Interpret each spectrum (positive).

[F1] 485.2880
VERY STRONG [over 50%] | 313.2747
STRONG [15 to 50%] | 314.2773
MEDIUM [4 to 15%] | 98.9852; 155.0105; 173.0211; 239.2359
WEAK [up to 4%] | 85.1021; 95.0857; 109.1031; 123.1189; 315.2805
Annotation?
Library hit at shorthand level: LPG 16:0 | C22H45O9P | [M+H]+. The spectrum gives chain length, not branching or attachment site. Class: lysophosphatidylglycerol. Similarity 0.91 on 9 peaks. Observed at 6.8 min.
Fragment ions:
155.0105: C3H8O5P+
173.0211: C3H10O6P+
313.2747: C19H37O3+ loss of C3H9O6P

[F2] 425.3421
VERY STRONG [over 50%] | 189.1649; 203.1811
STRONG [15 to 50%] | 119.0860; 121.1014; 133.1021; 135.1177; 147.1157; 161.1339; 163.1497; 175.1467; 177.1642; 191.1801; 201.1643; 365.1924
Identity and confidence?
Ion formula C29H45O2+; adduct and structure open. Class: Prenol lipids. Estimated probability 1.00. Observed at 7.4 min.
Fragment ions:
119.0860: C9H11+
121.1014: C9H13+
133.1021: C10H13+
135.1177: C10H15+
161.1339: C12H17+
163.1497: C12H19+
177.1642: C13H21+
189.1649: C14H21+
191.1801: C14H23+
201.1643: C15H21+
203.1811: C15H23+

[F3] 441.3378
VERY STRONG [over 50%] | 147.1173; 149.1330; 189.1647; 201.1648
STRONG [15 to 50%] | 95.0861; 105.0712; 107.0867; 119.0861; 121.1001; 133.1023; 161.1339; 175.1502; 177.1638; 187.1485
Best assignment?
Ion formula C29H45O3+; adduct and structure open. Estimated probability 1.00. Observed at 7.7 min.
Fragment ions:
95.0861: C7H11+
105.0712: C8H9+
107.0867: C8H11+
119.0861: C9H11+
133.1023: C10H13+
147.1173: C11H15+
149.1330: C11H17+
161.1339: C12H17+
175.1502: C13H19+
177.1638: C13H21+
187.1485: C14H19+
189.1647: C14H21+
201.1648: C15H21+

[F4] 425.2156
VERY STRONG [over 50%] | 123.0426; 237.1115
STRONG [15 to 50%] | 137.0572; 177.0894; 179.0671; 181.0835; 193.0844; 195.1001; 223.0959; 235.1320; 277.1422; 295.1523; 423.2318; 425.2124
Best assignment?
Likely formula C20H34O8 ([M+Na]+, ion C20H34NaO8+). Estimated probability 0.90. Observed at 10.4 min.
Fragment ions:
123.0426: C5H8NaO2+
137.0572: C6H10NaO2+
177.0894: C9H14NaO2+
181.0835: C8H14NaO3+
193.0844: C9H14NaO3+
195.1001: C9H16NaO3+
223.0959: C10H16NaO4+
235.1320: C12H20NaO3+ loss of C8H14O5
237.1115: C11H18NaO4+ loss of C9H16O4
277.1422: C14H22NaO4+ loss of C6H12O4
295.1523: C14H24NaO5+ loss of C6H10O3
425.2124: C20H34NaO8+ precursor

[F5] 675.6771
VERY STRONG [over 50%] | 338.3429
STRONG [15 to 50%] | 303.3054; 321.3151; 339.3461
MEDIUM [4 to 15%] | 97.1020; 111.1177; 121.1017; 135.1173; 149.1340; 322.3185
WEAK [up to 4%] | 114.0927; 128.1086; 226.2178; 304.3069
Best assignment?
Ion formula C44H87N2O2+; adduct and structure open. Class: Fatty Acyls. Estimated probability 0.99. Observed at 9.1 min.
Fragment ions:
97.1020: C7H13+
111.1177: C8H15+
121.1017: C9H13+
135.1173: C10H15+
149.1340: C11H17+
303.3054: C22H39+
321.3151: C22H41O+
338.3429: C22H44NO+

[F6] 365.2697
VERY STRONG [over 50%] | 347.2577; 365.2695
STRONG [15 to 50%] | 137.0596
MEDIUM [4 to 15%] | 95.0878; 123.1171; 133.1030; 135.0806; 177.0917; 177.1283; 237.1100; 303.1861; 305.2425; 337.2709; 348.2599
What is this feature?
Ion formula C22H37O4+; adduct and structure open. Estimated probability 0.96. Observed at 7.6 min.
Fragment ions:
123.1171: C9H15+
133.1030: C10H13+
135.0806: C9H11O+
137.0596: C8H9O2+
177.0917: C11H13O2+ loss of C11H24O2
177.1283: C12H17O+ loss of C10H20O3
347.2577: C22H35O3+ loss of H2O
365.2695: C22H37O4+ precursor

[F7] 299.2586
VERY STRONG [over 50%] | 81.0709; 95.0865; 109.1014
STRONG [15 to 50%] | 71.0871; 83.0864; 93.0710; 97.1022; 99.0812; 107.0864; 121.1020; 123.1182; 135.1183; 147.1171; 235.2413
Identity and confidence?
Level 3: related to FA 18:2, with +H2O (+18.0106 Da). 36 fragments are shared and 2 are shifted. That gives C18H35O3+. Probably water added: a hydrated form, or a less dehydrated ion of the same compound; the site is not known. The formula is firmer than the structure. Observed at 7.2 min.
Fragment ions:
81.0709: C6H9+
83.0864: C6H11+
93.0710: C7H9+
95.0865: C7H11+
97.1022: C7H13+
99.0812: C6H11O+
107.0864: C8H11+ loss of C10H24O3
109.1014: C8H13+ loss of C10H22O3
121.1020: C9H13+ loss of C9H22O3
123.1182: C9H15+ loss of C9H20O3
135.1183: C10H15+ loss of C8H20O3
147.1171: C11H15+ loss of C7H20O3

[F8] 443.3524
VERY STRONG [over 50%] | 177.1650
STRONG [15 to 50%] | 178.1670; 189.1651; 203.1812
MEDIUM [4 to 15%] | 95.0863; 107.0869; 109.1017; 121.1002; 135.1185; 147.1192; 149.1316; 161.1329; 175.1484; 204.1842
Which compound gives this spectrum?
Likely formula C29H46O3 ([M+H]+, ion C29H47O3+). Class: Prenol lipids. Estimated probability 0.84. Observed at 7.4 min.
Fragment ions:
95.0863: C7H11+
107.0869: C8H11+
109.1017: C8H13+
135.1185: C10H15+
161.1329: C12H17+
175.1484: C13H19+
177.1650: C13H21+
189.1651: C14H21+
203.1812: C15H23+

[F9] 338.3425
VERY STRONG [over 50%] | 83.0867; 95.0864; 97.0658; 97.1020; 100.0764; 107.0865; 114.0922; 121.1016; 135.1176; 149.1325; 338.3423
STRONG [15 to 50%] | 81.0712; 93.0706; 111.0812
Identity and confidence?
Ion formula C22H44NO+; adduct and structure open. Class: Fatty Acyls. Estimated probability 1.00. Observed at 9.1 min.
Fragment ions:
81.0712: C6H9+
83.0867: C6H11+
93.0706: C7H9+
95.0864: C7H11+
97.0658: C6H9O+
97.1020: C7H13+
100.0764: C5H10NO+
107.0865: C8H11+
111.0812: C7H11O+
114.0922: C6H12NO+
121.1016: C9H13+
135.1176: C10H15+
149.1325: C11H17+ loss of C11H27NO
338.3423: C22H44NO+ precursor

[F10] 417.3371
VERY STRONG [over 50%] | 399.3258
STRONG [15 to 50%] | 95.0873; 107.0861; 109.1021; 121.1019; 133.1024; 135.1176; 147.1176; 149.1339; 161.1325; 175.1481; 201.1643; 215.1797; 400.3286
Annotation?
Ion formula C27H45O3+; adduct and structure open. Class: Steroids and steroid derivatives. Estimated probability 1.00. Observed at 6.9 min.
Fragment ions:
107.0861: C8H11+
109.1021: C8H13+
121.1019: C9H13+
133.1024: C10H13+
135.1176: C10H15+
147.1176: C11H15+
149.1339: C11H17+
161.1325: C12H17+
175.1481: C13H19+
201.1643: C15H21+
215.1797: C16H23+
399.3258: C27H43O2+ loss of H2O

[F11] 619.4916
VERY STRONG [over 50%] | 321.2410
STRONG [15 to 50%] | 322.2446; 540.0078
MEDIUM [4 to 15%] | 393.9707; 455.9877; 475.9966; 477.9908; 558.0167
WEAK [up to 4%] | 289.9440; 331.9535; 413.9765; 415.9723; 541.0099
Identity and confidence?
Ion formula C36H68NaO6+; adduct and structure open. Estimated probability 0.90. Observed at 7.2 min.
Fragment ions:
321.2410: C18H34NaO3+

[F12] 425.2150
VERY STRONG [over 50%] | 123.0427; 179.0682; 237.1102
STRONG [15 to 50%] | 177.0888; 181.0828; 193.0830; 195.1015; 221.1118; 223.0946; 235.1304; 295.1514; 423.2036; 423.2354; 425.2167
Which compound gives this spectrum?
Likely formula C20H34O8 ([M+Na]+, ion C20H34NaO8+). Estimated probability 0.90. Observed at 11.4 min.
Fragment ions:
123.0427: C5H8NaO2+
177.0888: C9H14NaO2+
179.0682: C8H12NaO3+
223.0946: C10H16NaO4+
235.1304: C12H20NaO3+ loss of C8H14O5
237.1102: C11H18NaO4+ loss of C9H16O4
295.1514: C14H24NaO5+ loss of C6H10O3
425.2167: C20H34NaO8+ precursor

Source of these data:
Organism or sample type: Ceratotherium simum simum
MS platform: maXis
Preparation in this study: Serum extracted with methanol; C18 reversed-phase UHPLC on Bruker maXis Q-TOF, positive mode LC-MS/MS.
Extract: methanol
Material: serum
Study: SD Zoo - Rhino serum - 2020
